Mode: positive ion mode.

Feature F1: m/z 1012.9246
1012.925; I=100 precursor
715.659; I=23 C47H87O4+
713.643; I=21 C47H85O4+
601.518; I=19 C39H69O4+
995.893; I=7
599.502; I=2 C39H67O4+
629.551; I=2 C41H73O4+
685.611; I=2 C45H81O4+
717.674; I=1
977.890; I=1
711.624; I=1
Annotation: Composition C65H122NO6+; not identified further. Class: Glycerolipids. Retention 686 s.

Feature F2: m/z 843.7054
843.707; I=100 precursor
549.487; I=18 C35H65O4+
587.466; I=17 C37H63O5+
561.451; I=14 C35H61O5+
589.478; I=14
615.492; I=13
277.215; I=8
841.002; I=2
184.073; I=2
551.512; I=1
559.461; I=1 C32H63O7+
179.142; I=1
825.700; I=1
790.520; I=1
577.529; I=1
Annotation: Composition C53H95O7+; not identified further. Another ion of the same compound would help confirm this. Retention 550 s.

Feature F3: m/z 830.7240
830.721; I=100 precursor
573.486; I=15 C37H65O4+
533.456; I=12 C34H61O4+
601.516; I=7
535.468; I=7
559.473; I=7 C36H63O4+
813.692; I=6
557.458; I=4 C36H61O4+
531.440; I=4 C34H59O4+
571.470; I=4 C37H63O4+
599.505; I=3 C39H67O4+
795.668; I=2
547.472; I=2 C35H63O4+
575.504; I=2 C37H67O4+
585.479; I=2 C37H63NO4+•
561.494; I=2
545.458; I=2 C35H61O4+
563.504; I=1 C36H67O4+
549.493; I=1
537.483; I=1
733.558; I=1
589.521; I=1 C38H69O4+
261.219; I=1
369.351; I=1 C27H45+
243.212; I=1 C18H27+
603.528; I=1
337.278; I=1
795.736; I=1
Annotation: [M+NH4]+ of TG 49:4, C52H92O6 (rule-based lipid annotation). Sum composition; the individual chains are not resolved. Retention 593 s.

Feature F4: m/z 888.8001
888.798; I=100 precursor
589.518; I=28 C38H69O4+
591.534; I=26 C38H71O4+
601.517; I=21 C39H69O4+
615.532; I=8
603.534; I=8 C39H71O4+
871.769; I=6
870.859; I=6
575.501; I=6
577.517; I=5 C37H69O4+
587.501; I=4 C38H67O4+
551.502; I=2 C35H67O4+
605.553; I=2 C39H73O4+
631.566; I=1 C41H75O4+
593.551; I=1 C38H73O4+
561.488; I=1 C36H65O4+
617.549; I=1
853.756; I=1
614.624; I=1
263.238; I=1
264.269; I=1
Annotation: Composition C56H106NO6+; not identified further. Retention 636 s.

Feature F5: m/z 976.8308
976.830; I=100 precursor
631.565; I=16 C41H75O4+
116.144; I=7
959.812; I=5 C63H107O6+ loss of NH3
551.500; I=4
661.609; I=4
577.520; I=2 C37H69O4+
649.514; I=2
117.147; I=2
916.744; I=2
679.560; I=2
871.862; I=2
88.114; I=2
593.512; I=1 C37H69O5+
591.496; I=1
677.549; I=1 C45H73O4+
703.573; I=1
655.575; I=1
703.618; I=1
677.565; I=1
118.087; I=1
663.646; I=1 C47H83O+
578.520; I=1
685.611; I=1 C45H81O4+
959.870; I=1
575.514; I=1
675.596; I=1
934.742; I=1
Annotation: Composition C63H110NO6+; not identified further. Retention 638 s.

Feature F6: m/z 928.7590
928.759; I=100 precursor
629.477; I=51 C37H66NaO6+
631.493; I=41
601.519; I=33
911.731; I=15 C55H100NaO8+ loss of NH3
893.720; I=12
577.518; I=11
293.212; I=8 C18H29O3+
575.503; I=8
637.481; I=3
875.713; I=3
655.491; I=2
611.465; I=2
Annotation: Composition C55H103NNaO8+; not identified further. Another ion of the same compound would help confirm this. Retention 530 s.

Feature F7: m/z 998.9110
998.909; I=100 precursor
701.643; I=21 C46H85O4+
981.884; I=10 C64H117O6+ loss of NH3
599.502; I=10 C39H67O4+
703.661; I=4 C46H87O4+
699.621; I=3 C45H81NO4+•
694.561; I=2
980.988; I=1
963.852; I=1
671.578; I=1
715.649; I=1
369.352; I=1
673.628; I=1
Annotation: Level 3: TG 61:4 | C64H116O6 | [M+NH4]+. Sum composition; the individual chains are not resolved. Retention 681 s.

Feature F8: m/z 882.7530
882.751; I=100 precursor
865.728; I=16 C56H97O6+ loss of NH3
585.482; I=13
599.501; I=8 C39H67O4+
587.503; I=6 C38H67O4+
597.487; I=5 C39H65O4+
573.483; I=5
561.483; I=4
583.472; I=3 C38H63O4+
601.518; I=3 C39H69O4+
589.518; I=3 C38H69O4+
623.508; I=2 C41H67O4+
575.500; I=2
549.493; I=2 C38H63NO+•
609.483; I=2
847.716; I=2 C56H95O5+ loss of H2O + NH3
337.274; I=1 C21H37O3+
637.524; I=1 C42H69O4+
563.498; I=1
615.492; I=1
339.287; I=1
261.224; I=1
595.465; I=1
864.802; I=1
313.267; I=1
611.485; I=1
263.236; I=1
611.507; I=1
Annotation: Level 3: TG 53:6 | C56H96O6 | [M+NH4]+. Only the total of carbons and double bonds is known. Retention 601 s.

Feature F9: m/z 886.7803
575.502; I=100 C37H67O4+
869.724; I=20
577.521; I=18 C37H69O4+
613.478; I=6
88.114; I=3
603.532; I=3
Annotation: C56H104NO6+; most likely C56H100O6 as [M+NH4]+. No structure assigned. Class: Glycerolipids. Retention 588 s.

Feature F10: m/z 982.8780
982.878; I=100 precursor
685.611; I=22 C45H81O4+
599.502; I=14 C39H67O4+
965.849; I=12
687.629; I=5 C45H83O4+
683.597; I=4 C45H79O4+
661.611; I=2 C43H81O4+
597.486; I=1 C39H65O4+
947.837; I=1
709.611; I=1 C47H81O4+
965.731; I=1
Annotation: [M+NH4]+ of TG 60:5, C63H112O6 (rule-based lipid annotation). Only the total of carbons and double bonds is known. Retention 661 s.

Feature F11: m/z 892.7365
892.744; I=100 precursor
573.488; I=22 C37H65O4+
875.735; I=14 C57H97NO5+•
619.526; I=13
593.513; I=9 C37H69O5+
547.473; I=9 C35H63O4+
591.497; I=7 C37H67O5+
577.518; I=6 C37H69O4+
579.533; I=6 C37H71O4+
595.472; I=5 C39H63O4+
621.486; I=4 C41H65O4+
597.492; I=2 C39H65O4+
857.721; I=2
647.503; I=2 C43H67O4+
571.471; I=2 C37H63O4+
618.515; I=2
285.223; I=1 C20H29O+
578.520; I=1
592.498; I=1
575.501; I=1 C37H67O4+
267.210; I=1 C20H27+
337.272; I=1
313.274; I=1 C19H37O3+
601.517; I=1
429.376; I=1
Annotation: Composition C57H98NO6+; not identified further. Class: Glycerolipids. Retention 589 s.

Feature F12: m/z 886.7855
886.782; I=100 precursor
589.517; I=39 C38H69O4+
599.501; I=20 C39H67O4+
869.754; I=17
587.502; I=17 C38H67O4+
601.516; I=13
591.533; I=5 C38H71O4+
603.533; I=5 C39H71O4+
613.518; I=4 C40H69O4+
575.505; I=3 C37H67O4+
868.845; I=3
851.750; I=2 C56H99O5+ loss of H2O + NH3
563.505; I=2 C36H67O4+
627.535; I=2 C41H71O4+
577.519; I=1
629.551; I=1
573.488; I=1
Annotation: Composition C56H104NO6+; not identified further. Retention 624 s.

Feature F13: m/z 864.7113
591.497; I=100 C37H67O5+
847.735; I=48
551.503; I=46 C35H67O4+
565.482; I=15 C35H65O5+
577.516; I=10
563.467; I=4 C35H63O5+
593.513; I=4 C37H69O5+
549.489; I=4
567.438; I=4
279.232; I=3
599.501; I=3
Annotation: Ion formula probably C55H94NO6+. Retention 573 s.

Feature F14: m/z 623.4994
623.503; I=100 precursor
241.087; I=74 C15H13O3+
297.150; I=68 C19H21O3+
353.209; I=59
567.441; I=47 C37H59O4+ loss of C4H8
199.076; I=46 C13H11O2+
255.138; I=27 C17H19O2+
511.378; I=22 C33H51O4+
311.198; I=5
385.341; I=4
239.239; I=3 C16H31O+
Annotation: Composition C41H67O4+; not identified further. Retention 580 s.

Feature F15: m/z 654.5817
369.352; I=100 C27H45+
637.553; I=20
654.583; I=14 precursor
269.212; I=10 C16H29O3+
Annotation: C43H76NO3+; most likely C43H72O3 as [M+NH4]+. No structure assigned. Class: Steroids and steroid derivatives. Retention 572 s.

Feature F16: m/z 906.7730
906.771; I=100 precursor
577.518; I=31 C37H69O4+
633.499; I=20 C38H67NO6+•
871.737; I=20 C55H99O7+ loss of H2O + NH3
607.485; I=16 C36H65NO6+•
615.496; I=15
606.479; I=13
632.496; I=13
533.418; I=11
889.739; I=11
589.483; I=11 C37H65O5+
579.525; I=9
578.520; I=8
493.388; I=8 C30H53O5+
507.406; I=8 C31H55O5+
467.373; I=7 C28H51O5+
853.725; I=4 C55H97O6+ loss of 2 H2O + NH3
605.473; I=4
293.211; I=3 C18H29O3+
631.495; I=3
294.215; I=3
277.215; I=2 C18H29O2+
789.658; I=2 C49H89O7+
295.223; I=1
888.754; I=1
771.641; I=1
313.275; I=1
Annotation: Level 4: C55H104NO8+. Retention 541 s.

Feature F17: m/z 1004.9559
1004.954; I=100 precursor
705.672; I=12
731.688; I=10 C48H91O4+
605.548; I=8
703.657; I=8
677.643; I=5 C44H85O4+
621.580; I=3 C40H77O4+
661.610; I=3
633.581; I=3 C41H77O4+
577.517; I=3 C37H69O4+
717.674; I=3 C47H89O4+
689.640; I=3
593.548; I=3 C38H73O4+
591.536; I=2 C38H71O4+
649.612; I=2 C42H81O4+
619.562; I=2
675.629; I=2 C44H83O4+
745.710; I=1 C49H93O4+
647.597; I=1 C42H79O4+
1001.698; I=1
Annotation: [M+NH4]+ of TG 61:1, C64H122O6 (rule-based lipid annotation). Sum composition; the individual chains are not resolved. Retention 722 s.

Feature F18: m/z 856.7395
856.737; I=100 precursor
599.501; I=21 C39H67O4+
559.470; I=16 C36H63O4+
839.705; I=12
561.484; I=10
597.486; I=7 C39H65O4+
601.515; I=3
557.455; I=3 C36H61O4+
337.273; I=3 C21H37O3+
575.503; I=2 C37H67O4+
583.470; I=2 C38H63O4+
563.504; I=2 C36H67O4+
573.487; I=2 C37H65O4+
571.470; I=2 C37H63O4+
821.704; I=1 C54H93O5+ loss of H2O + NH3
617.514; I=1 C39H69O5+
585.488; I=1 C38H65O4+
535.471; I=1 C34H63O4+
849.690; I=1
261.221; I=1
263.239; I=1
589.522; I=1
569.457; I=1
773.532; I=1
Annotation: Composition C54H98NO6+; not identified further. Class: Glycerolipids. Retention 598 s.

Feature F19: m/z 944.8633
944.862; I=100 precursor
647.595; I=18 C42H79O4+
645.580; I=14 C42H77O4+
601.518; I=12 C39H69O4+
671.597; I=5 C44H79O4+
573.489; I=4 C37H65O4+
927.835; I=4 C60H111O6+ loss of NH3
687.627; I=3 C45H83O4+
575.504; I=3 C37H67O4+
649.610; I=3
857.734; I=3
561.488; I=2 C36H65O4+
673.610; I=2 C44H81O4+
685.612; I=2 C45H81O4+
643.561; I=1
661.609; I=1
617.547; I=1
659.597; I=1 C43H79O4+
657.576; I=1
603.531; I=1
587.498; I=1
589.516; I=1
941.842; I=1
629.545; I=1
631.567; I=1
Annotation: triacylglycerol; TG 57:3; C60H110O6; [M+NH4]+. Retention 663 s.

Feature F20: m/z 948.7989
948.800; I=100 precursor
601.518; I=15 C39H69O4+
651.533; I=14 C43H71O4+
931.774; I=13 C61H103O6+ loss of NH3
649.518; I=13 C43H69O4+
599.502; I=3 C39H67O4+
575.502; I=2 C37H67O4+
313.254; I=1 C22H33O+
627.534; I=1 C41H71O4+
913.760; I=1
339.290; I=1 C21H39O3+
603.527; I=1
675.538; I=1 C45H71O4+
629.548; I=1 C41H73O4+
337.275; I=1 C21H37O3+
625.517; I=1 C41H69O4+
653.549; I=1
295.243; I=1
602.521; I=1
263.238; I=1
945.761; I=1
Annotation: triacylglycerol; TG 58:8; C61H102O6; [M+NH4]+. Retention 615 s.

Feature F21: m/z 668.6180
633.581; I=100 C41H77O4+ loss of H2O + NH3
668.615; I=28 precursor
369.339; I=16 C23H45O3+
339.292; I=8 C21H39O3+
367.321; I=7 C23H43O3+
264.269; I=7 C18H34N+
313.279; I=6
341.304; I=6 C21H41O3+
370.354; I=3
Annotation: C41H82NO5+; most likely C41H78O5 as [M+NH4]+. No structure assigned. Retention 537 s.

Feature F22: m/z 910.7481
910.744; I=100 precursor
893.722; I=96 C55H98NaO7+ loss of NH3
613.482; I=62
875.714; I=28
599.503; I=27
611.466; I=17 C37H64NaO5+
601.517; I=13
575.502; I=11
277.216; I=11
615.497; I=10
549.487; I=9
637.483; I=3
Annotation: Composition C55H101NNaO7+; not identified further. Another ion of the same compound would help confirm this. Retention 545 s.

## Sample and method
Species: Rattus norvegicus
Sample metadata: time: 52 weeks of diet; feeding state: Fed; material: plasma; genotype: low capacity runner; treatment: caloric restriction 40%; method: reversed phase LC-QTOF
Project: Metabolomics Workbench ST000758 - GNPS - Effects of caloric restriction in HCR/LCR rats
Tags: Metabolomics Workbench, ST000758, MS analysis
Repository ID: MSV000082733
